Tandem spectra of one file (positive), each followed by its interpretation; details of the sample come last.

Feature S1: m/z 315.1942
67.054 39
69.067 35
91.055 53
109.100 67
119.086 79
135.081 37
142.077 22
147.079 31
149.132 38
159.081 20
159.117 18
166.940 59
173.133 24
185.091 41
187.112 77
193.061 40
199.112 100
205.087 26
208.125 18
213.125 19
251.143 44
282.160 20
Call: Ion formula C20H27O3+; adduct and structure open. (p = 0.99). tR 113 s.
Assigned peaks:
  67.054 = C5H7+
  91.055 = C7H7+
  119.086 = C9H11+
  135.081 = C9H11O+
  142.077 = C11H10+•
  149.132 = C11H17+
  159.081 = C11H11O+
  159.117 = C12H15+
  173.133 = C13H17+
  187.112 = C13H15O+
  199.112 = C14H15O+
  205.087 = C12H13O3+
  208.125 = C16H16+•
  251.143 = C18H19O+

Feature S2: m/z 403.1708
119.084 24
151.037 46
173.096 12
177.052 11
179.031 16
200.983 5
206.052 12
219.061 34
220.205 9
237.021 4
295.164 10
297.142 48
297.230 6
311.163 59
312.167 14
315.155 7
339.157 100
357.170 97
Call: Ion formula C20H28NaO7+; adduct and structure open. (p = 0.91). tR 357 s.
Assigned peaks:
  151.037 = C6H8NaO3+
  173.096 = C12H13O+
  177.052 = C8H10NaO3+
  179.031 = C7H8NaO4+
  311.163 = C20H23O3+
  315.155 = C17H24NaO4+
  339.157 = C19H24NaO4+

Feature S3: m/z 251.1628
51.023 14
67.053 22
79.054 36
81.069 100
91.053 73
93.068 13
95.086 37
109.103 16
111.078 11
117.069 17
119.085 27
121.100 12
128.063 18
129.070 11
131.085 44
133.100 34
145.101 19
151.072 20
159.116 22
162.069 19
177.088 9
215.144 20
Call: Ion formula C15H23O3+; adduct and structure open. (p = 1.00). tR 386 s.
Ranked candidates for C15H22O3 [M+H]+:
  0.38 Arbusculin A, C=C1C(=O)OC2C1CCC1(C)CCCC(C)(O)C21
  0.04 Carabrone, C=C1C(=O)OC2CC3(C)C(CCC(C)O)C3CC12
  0.58 something else
Assigned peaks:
  51.023 = C4H3+
  79.054 = C6H7+
  81.069 = C6H9+
  91.053 = C7H7+
  95.086 = C7H11+
  128.063 = C10H8+•
  129.070 = C10H9+
  133.100 = C10H13+
  145.101 = C11H13+
  159.116 = C12H15+

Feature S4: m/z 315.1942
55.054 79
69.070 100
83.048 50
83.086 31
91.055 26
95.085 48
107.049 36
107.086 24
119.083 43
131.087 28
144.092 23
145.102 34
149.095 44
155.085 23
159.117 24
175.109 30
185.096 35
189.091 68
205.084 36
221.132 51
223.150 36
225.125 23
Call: Ion formula C20H27O3+; adduct and structure open. (p = 1.00). tR 396 s.
Assigned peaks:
  55.054 = C4H7+
  69.070 = C5H9+
  83.048 = C5H7O+
  83.086 = C6H11+
  91.055 = C7H7+
  107.049 = C7H7O+
  107.086 = C8H11+
  145.102 = C11H13+
  149.095 = C10H13O+
  155.085 = C12H11+
  159.117 = C12H15+
  185.096 = C13H13O+
  189.091 = C12H13O2+
  221.132 = C17H17+

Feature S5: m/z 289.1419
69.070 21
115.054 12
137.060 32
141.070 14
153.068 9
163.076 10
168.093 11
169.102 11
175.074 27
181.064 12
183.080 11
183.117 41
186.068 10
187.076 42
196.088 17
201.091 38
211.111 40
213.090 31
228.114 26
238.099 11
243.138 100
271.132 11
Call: C17H21O4+; most likely C17H20O4 as [M+H]+. No structure assigned. (p = 0.89). tR 415 s.
Assigned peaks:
  69.070 = C5H9+
  115.054 = C9H7+
  137.060 = C8H9O2+
  141.070 = C11H9+
  163.076 = C10H11O2+
  168.093 = C13H12+•
  169.102 = C13H13+
  183.080 = C13H11O+
  183.117 = C14H15+
  187.076 = C12H11O2+
  196.088 = C14H12O+•
  201.091 = C13H13O2+
  211.111 = C15H15O+
  213.090 = C14H13O2+
  228.114 = C15H16O2+•
  238.099 = C16H14O2+•
  243.138 = C16H19O2+
  271.132 = C17H19O3+

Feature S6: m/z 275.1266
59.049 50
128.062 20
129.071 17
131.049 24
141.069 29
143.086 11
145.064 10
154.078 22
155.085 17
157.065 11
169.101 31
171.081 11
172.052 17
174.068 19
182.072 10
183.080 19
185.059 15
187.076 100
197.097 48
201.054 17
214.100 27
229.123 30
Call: Ion formula C16H19O4+; adduct and structure open. (p = 1.00). tR 453 s.
Assigned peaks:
  59.049 = C3H7O+
  128.062 = C10H8+•
  129.071 = C10H9+
  131.049 = C9H7O+
  141.069 = C11H9+
  143.086 = C11H11+
  145.064 = C10H9O+
  154.078 = C12H10+•
  155.085 = C12H11+
  157.065 = C11H9O+
  169.101 = C13H13+
  171.081 = C12H11O+
  172.052 = C11H8O2+•
  174.068 = C11H10O2+•
  182.072 = C13H10O+•
  183.080 = C13H11O+
  185.059 = C12H9O2+
  187.076 = C12H11O2+
  197.097 = C14H13O+
  201.054 = C12H9O3+
  214.100 = C14H14O2+•
  229.123 = C15H17O2+

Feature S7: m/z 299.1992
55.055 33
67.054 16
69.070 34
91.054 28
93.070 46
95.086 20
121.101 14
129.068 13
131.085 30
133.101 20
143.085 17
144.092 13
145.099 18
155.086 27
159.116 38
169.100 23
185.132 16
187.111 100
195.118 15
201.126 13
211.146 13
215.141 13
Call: Ion formula C20H27O2+; adduct and structure open. (p = 1.00). tR 457 s.
Assigned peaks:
  55.055 = C4H7+
  67.054 = C5H7+
  69.070 = C5H9+
  91.054 = C7H7+
  93.070 = C7H9+
  95.086 = C7H11+
  131.085 = C10H11+
  133.101 = C10H13+
  143.085 = C11H11+
  155.086 = C12H11+
  159.116 = C12H15+
  169.100 = C13H13+
  185.132 = C14H17+
  187.111 = C13H15O+
  195.118 = C15H15+

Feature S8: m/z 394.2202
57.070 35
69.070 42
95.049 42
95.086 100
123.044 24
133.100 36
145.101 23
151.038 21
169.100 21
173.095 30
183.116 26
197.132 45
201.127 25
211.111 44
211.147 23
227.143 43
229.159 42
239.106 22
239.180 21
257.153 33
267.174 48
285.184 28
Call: C21H32NO6+; most likely C21H28O6 as [M+NH4]+. No structure assigned. (p = 0.93). tR 459 s.
Ranked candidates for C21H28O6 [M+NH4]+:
  0.10 CC(C)C1=C(O)C2=C(C(=O)C1=O)C1(C)CCCC(C)(C)C1C(O)C2OC=O
  0.90 something else
Assigned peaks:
  57.070 = C4H9+
  69.070 = C5H9+
  95.049 = C6H7O+
  95.086 = C7H11+
  123.044 = C7H7O2+
  145.101 = C11H13+
  151.038 = C8H7O3+
  173.095 = C12H13O+
  183.116 = C14H15+
  197.132 = C15H17+
  201.127 = C14H17O+
  227.143 = C16H19O+
  229.159 = C16H21O+
  239.180 = C18H23+
  257.153 = C17H21O2+
  267.174 = C19H23O+
  285.184 = C19H25O2+

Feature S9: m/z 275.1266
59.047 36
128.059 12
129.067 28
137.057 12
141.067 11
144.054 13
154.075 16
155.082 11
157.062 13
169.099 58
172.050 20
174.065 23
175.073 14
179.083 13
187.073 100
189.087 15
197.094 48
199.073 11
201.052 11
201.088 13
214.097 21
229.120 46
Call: No annotation. tR 469 s.

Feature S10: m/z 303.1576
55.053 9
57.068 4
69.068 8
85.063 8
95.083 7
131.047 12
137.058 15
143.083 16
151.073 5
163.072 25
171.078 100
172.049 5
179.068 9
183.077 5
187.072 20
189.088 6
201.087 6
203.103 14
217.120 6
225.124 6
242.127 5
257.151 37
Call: No confident match or formula. tR 470 s.

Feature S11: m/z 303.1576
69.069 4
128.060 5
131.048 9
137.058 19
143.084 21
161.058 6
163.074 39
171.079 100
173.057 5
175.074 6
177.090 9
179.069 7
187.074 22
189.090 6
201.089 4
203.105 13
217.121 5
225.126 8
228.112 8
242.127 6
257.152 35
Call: No confident match or formula. tR 471 s.

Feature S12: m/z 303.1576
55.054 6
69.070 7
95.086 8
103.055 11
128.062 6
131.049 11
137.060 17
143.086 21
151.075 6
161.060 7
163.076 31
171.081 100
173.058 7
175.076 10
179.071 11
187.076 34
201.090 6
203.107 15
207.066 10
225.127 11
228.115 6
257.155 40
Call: Ion formula C18H23O4+; adduct and structure open. (p = 0.99). tR 480 s.
Assigned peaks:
  55.054 = C4H7+
  69.070 = C5H9+
  95.086 = C7H11+
  103.055 = C8H7+
  131.049 = C9H7O+
  137.060 = C8H9O2+
  143.086 = C11H11+
  151.075 = C9H11O2+
  161.060 = C10H9O2+
  163.076 = C10H11O2+
  171.081 = C12H11O+
  175.076 = C11H11O2+
  179.071 = C10H11O3+
  187.076 = C12H11O2+
  201.090 = C13H13O2+
  203.107 = C13H15O2+
  207.066 = C11H11O4+
  225.127 = C16H17O+

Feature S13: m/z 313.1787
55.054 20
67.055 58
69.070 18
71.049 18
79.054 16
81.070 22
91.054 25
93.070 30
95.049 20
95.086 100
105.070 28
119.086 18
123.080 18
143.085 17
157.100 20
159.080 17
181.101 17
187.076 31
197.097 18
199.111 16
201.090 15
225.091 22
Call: Ion formula C20H25O3+; adduct and structure open. (p = 1.00). tR 513 s.
Assigned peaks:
  55.054 = C4H7+
  67.055 = C5H7+
  69.070 = C5H9+
  71.049 = C4H7O+
  79.054 = C6H7+
  81.070 = C6H9+
  91.054 = C7H7+
  93.070 = C7H9+
  95.049 = C6H7O+
  95.086 = C7H11+
  105.070 = C8H9+
  119.086 = C9H11+
  123.080 = C8H11O+
  143.085 = C11H11+
  157.100 = C12H13+
  159.080 = C11H11O+
  181.101 = C14H13+
  187.076 = C12H11O2+
  197.097 = C14H13O+
  199.111 = C14H15O+
  201.090 = C13H13O2+
  225.091 = C15H13O2+

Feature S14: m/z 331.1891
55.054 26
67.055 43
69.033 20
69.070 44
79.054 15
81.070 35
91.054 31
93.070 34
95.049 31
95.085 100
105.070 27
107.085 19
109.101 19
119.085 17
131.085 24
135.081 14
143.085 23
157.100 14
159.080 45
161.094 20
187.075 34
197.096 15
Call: Ion formula C20H27O4+; adduct and structure open. (p = 1.00). tR 516 s.
Assigned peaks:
  55.054 = C4H7+
  67.055 = C5H7+
  69.033 = C4H5O+
  69.070 = C5H9+
  79.054 = C6H7+
  81.070 = C6H9+
  91.054 = C7H7+
  93.070 = C7H9+
  95.049 = C6H7O+
  95.085 = C7H11+
  105.070 = C8H9+
  107.085 = C8H11+
  109.101 = C8H13+
  119.085 = C9H11+
  131.085 = C10H11+
  135.081 = C9H11O+
  143.085 = C11H11+
  159.080 = C11H11O+
  187.075 = C12H11O2+
  197.096 = C14H13O+

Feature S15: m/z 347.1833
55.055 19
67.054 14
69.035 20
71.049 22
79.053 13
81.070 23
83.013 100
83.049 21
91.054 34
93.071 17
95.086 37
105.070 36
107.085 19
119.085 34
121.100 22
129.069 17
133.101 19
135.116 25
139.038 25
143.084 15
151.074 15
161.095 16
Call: Ion formula C20H27O5+; adduct and structure open. (p = 1.00). tR 521 s.
Assigned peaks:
  55.055 = C4H7+
  67.054 = C5H7+
  71.049 = C4H7O+
  81.070 = C6H9+
  83.013 = C4H3O2+
  83.049 = C5H7O+
  91.054 = C7H7+
  93.071 = C7H9+
  95.086 = C7H11+
  105.070 = C8H9+
  107.085 = C8H11+
  119.085 = C9H11+
  133.101 = C10H13+
  139.038 = C7H7O3+

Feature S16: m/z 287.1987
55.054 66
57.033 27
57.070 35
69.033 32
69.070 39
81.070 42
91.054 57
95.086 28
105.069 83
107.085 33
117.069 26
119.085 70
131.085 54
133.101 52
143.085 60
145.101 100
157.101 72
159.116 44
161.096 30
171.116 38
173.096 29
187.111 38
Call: Ion formula C19H27O2+; adduct and structure open. (p = 0.96). tR 540 s.
Assigned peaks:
  55.054 = C4H7+
  57.033 = C3H5O+
  57.070 = C4H9+
  69.033 = C4H5O+
  69.070 = C5H9+
  81.070 = C6H9+
  91.054 = C7H7+
  95.086 = C7H11+
  105.069 = C8H9+
  107.085 = C8H11+
  119.085 = C9H11+
  131.085 = C10H11+
  133.101 = C10H13+
  143.085 = C11H11+
  145.101 = C11H13+
  157.101 = C12H13+
  159.116 = C12H15+
  161.096 = C11H13O+
  171.116 = C13H15+
  173.096 = C12H13O+
  187.111 = C13H15O+

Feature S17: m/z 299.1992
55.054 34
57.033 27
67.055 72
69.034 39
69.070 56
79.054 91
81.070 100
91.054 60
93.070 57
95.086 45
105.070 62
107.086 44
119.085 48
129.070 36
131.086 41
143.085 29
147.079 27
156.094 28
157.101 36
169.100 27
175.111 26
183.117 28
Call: Ion formula C20H27O2+; adduct and structure open. (p = 1.00). tR 568 s.
Assigned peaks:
  55.054 = C4H7+
  57.033 = C3H5O+
  67.055 = C5H7+
  69.034 = C4H5O+
  69.070 = C5H9+
  79.054 = C6H7+
  81.070 = C6H9+
  91.054 = C7H7+
  93.070 = C7H9+
  95.086 = C7H11+
  105.070 = C8H9+
  107.086 = C8H11+
  119.085 = C9H11+
  129.070 = C10H9+
  131.086 = C10H11+
  143.085 = C11H11+
  156.094 = C12H12+•
  157.101 = C12H13+
  183.117 = C14H15+

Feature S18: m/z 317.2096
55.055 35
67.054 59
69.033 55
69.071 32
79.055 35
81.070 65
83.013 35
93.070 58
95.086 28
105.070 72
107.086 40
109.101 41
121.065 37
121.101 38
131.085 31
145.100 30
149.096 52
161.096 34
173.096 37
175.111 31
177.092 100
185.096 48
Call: C20H29O3+; most likely C20H28O3 as [M+H]+. No structure assigned. (p = 0.92). tR 569 s.
Ranked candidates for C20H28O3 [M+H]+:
  0.15 CC(C)c1ccc2c(c1)C(O)CC1C(C)(C(=O)O)CCCC21C
  0.04 C=CC1(C)CC2CCC3C(C)(C(=O)O)CCCC3(C)C2=CC1=O
  0.81 something else
Assigned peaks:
  55.055 = C4H7+
  67.054 = C5H7+
  69.033 = C4H5O+
  69.071 = C5H9+
  79.055 = C6H7+
  81.070 = C6H9+
  83.013 = C4H3O2+
  93.070 = C7H9+
  95.086 = C7H11+
  105.070 = C8H9+
  107.086 = C8H11+
  109.101 = C8H13+
  121.065 = C8H9O+
  131.085 = C10H11+
  145.100 = C11H13+
  149.096 = C10H13O+
  161.096 = C11H13O+
  173.096 = C12H13O+
  175.111 = C12H15O+
  177.092 = C11H13O2+
  185.096 = C13H13O+

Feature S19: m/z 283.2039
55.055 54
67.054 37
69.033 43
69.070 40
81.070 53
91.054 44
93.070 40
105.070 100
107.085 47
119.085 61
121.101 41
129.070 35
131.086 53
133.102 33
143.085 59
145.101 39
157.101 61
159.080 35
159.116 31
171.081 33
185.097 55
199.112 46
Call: Ion formula C20H27O+; adduct and structure open. (p = 0.91). tR 578 s.
Assigned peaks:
  55.055 = C4H7+
  67.054 = C5H7+
  69.033 = C4H5O+
  69.070 = C5H9+
  81.070 = C6H9+
  91.054 = C7H7+
  93.070 = C7H9+
  105.070 = C8H9+
  107.085 = C8H11+
  119.085 = C9H11+
  129.070 = C10H9+
  131.086 = C10H11+
  133.102 = C10H13+
  143.085 = C11H11+
  145.101 = C11H13+
  157.101 = C12H13+
  159.080 = C11H11O+
  159.116 = C12H15+
  171.081 = C12H11O+
  185.097 = C13H13O+
  199.112 = C14H15O+

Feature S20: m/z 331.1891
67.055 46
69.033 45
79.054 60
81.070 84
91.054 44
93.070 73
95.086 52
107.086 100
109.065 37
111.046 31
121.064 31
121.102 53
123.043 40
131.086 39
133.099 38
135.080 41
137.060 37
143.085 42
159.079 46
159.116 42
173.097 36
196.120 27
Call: C20H27O4+; most likely C20H26O4 as [M+H]+. No structure assigned. (p = 0.83). tR 623 s.
Assigned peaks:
  67.055 = C5H7+
  69.033 = C4H5O+
  79.054 = C6H7+
  81.070 = C6H9+
  91.054 = C7H7+
  93.070 = C7H9+
  95.086 = C7H11+
  107.086 = C8H11+
  109.065 = C7H9O+
  121.064 = C8H9O+
  131.086 = C10H11+
  135.080 = C9H11O+
  137.060 = C8H9O2+
  143.085 = C11H11+
  159.116 = C12H15+
  173.097 = C12H13O+

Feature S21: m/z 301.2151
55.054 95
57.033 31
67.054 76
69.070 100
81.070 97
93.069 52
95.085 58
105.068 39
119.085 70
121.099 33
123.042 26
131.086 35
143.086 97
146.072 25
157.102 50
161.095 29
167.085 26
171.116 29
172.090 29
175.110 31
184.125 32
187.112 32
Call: Ion formula C20H29O2+; adduct and structure open. (p = 1.00). tR 625 s.
Assigned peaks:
  55.054 = C4H7+
  57.033 = C3H5O+
  67.054 = C5H7+
  69.070 = C5H9+
  81.070 = C6H9+
  93.069 = C7H9+
  95.085 = C7H11+
  131.086 = C10H11+
  143.086 = C11H11+
  146.072 = C10H10O+•
  171.116 = C13H15+
  184.125 = C14H16+•
  187.112 = C13H15O+

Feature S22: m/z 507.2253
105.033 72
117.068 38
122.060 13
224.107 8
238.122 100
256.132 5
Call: C32H30N2O4, seen as [M+H]+. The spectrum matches Asperphenamate, O=C(NC(COC(=O)C(Cc1ccccc1)NC(=O)c1ccccc1)Cc1ccccc1)c1ccccc1 (MSI level 2). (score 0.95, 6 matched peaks). tR 631 s.
Assigned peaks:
  105.033 = C7H5O+ benzoyl
  122.060 = C7H8NO+
  224.107 = C15H14NO+
  238.122 = C16H16NO+

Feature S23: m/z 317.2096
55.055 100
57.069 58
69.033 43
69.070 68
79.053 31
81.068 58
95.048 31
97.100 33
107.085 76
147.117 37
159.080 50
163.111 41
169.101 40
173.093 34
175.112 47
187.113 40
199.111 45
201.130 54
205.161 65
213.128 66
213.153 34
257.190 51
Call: Ion formula C20H29O3+; adduct and structure open. (p = 1.00). tR 637 s.
Assigned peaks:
  55.055 = C4H7+
  57.069 = C4H9+
  69.033 = C4H5O+
  69.070 = C5H9+
  95.048 = C6H7O+
  107.085 = C8H11+
  147.117 = C11H15+
  159.080 = C11H11O+
  163.111 = C11H15O+
  169.101 = C13H13+
  175.112 = C12H15O+
  213.128 = C15H17O+
  257.190 = C18H25O+

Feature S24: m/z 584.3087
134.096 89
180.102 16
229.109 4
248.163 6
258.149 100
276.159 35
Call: Ion formula C35H42N3O5+; adduct and structure open. Likely class: Peptidomimetics. (p = 0.97). tR 671 s.
Assigned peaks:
  134.096 = C9H12N+
  180.102 = C10H14NO2+
  258.149 = C16H20NO2+
  276.159 = C16H22NO3+

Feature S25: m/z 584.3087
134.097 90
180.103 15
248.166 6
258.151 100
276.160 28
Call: No annotation. tR 675 s.

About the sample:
Organism or sample type: Sandwithia guyanensis
Instrument: 6520 Quadrupole Time-of-Flight LC/MS
Preparation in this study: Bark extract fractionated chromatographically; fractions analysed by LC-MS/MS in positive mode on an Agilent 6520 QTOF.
Fraction: F6
Material: bark
Title: Sandwithia guyanensis extract and fractions
Repository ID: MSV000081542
